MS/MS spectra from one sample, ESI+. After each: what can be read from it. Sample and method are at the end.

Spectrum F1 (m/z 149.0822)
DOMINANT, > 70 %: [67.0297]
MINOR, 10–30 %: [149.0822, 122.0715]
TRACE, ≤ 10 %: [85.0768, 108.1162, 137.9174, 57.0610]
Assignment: Ion C7H9N4+, likely [M+H]+ of C7H8N4; structure open. Confidence 0.97. tR 482 s.
Assigned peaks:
- m/z 67.0297 C3H3N2+
- m/z 122.0715 C6H8N3+
- m/z 149.0822 C7H9N4+ (precursor)
Candidates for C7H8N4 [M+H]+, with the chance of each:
- 6-amino-2-ethylpyrimidine-4-carbonitrile, CCc1nc(N)cc(C#N)n1 (0.13)
- 4-amino-2-ethylpyrimidine-5-carbonitrile, CCc1ncc(C#N)c(N)n1 (0.07)
- 4-ethylimidazo[1,5-a][1,3,5]triazine, CCc1ncnc2cncn12 (0.05)
- not listed (0.75)

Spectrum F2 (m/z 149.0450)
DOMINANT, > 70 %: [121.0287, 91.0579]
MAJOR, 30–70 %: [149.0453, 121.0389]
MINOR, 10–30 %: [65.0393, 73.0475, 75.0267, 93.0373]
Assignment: Not annotated. tR 359 s.

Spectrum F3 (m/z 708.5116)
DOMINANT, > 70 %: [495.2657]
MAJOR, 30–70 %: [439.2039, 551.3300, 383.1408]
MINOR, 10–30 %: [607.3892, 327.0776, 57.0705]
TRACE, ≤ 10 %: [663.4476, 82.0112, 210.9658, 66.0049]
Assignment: Unknown. tR 386 s.

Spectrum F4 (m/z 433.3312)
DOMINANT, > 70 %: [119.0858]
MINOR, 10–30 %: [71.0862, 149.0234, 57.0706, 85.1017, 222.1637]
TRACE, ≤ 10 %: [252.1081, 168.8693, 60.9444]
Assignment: Ion formula C27H45O4+; adduct and structure open. Confidence 0.99. tR 346 s.
Assigned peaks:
- m/z 57.0706 C4H9+
- m/z 71.0862 C5H11+
- m/z 85.1017 C6H13+
- m/z 119.0858 C9H11+
- m/z 149.0234 C8H5O3+

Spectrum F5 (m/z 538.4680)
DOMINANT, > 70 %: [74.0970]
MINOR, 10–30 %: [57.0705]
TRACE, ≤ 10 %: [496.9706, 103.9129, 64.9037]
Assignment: No confident match or formula. tR 361 s.

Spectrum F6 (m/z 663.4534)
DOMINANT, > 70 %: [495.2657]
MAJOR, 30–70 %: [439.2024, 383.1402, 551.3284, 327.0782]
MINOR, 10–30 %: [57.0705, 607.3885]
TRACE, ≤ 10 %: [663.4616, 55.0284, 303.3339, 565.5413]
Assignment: Not annotated. tR 391 s.

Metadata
Listed for the study as a whole: Botrytis cinerea, Bacillus subtilis
Acquired on: Q Exactive HF
Study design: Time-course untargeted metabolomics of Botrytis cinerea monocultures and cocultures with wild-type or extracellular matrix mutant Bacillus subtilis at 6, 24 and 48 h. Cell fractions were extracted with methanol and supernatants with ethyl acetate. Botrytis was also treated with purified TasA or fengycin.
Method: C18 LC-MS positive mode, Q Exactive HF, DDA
Dataset: Botrytis-Bacillus - Interaction
Keywords: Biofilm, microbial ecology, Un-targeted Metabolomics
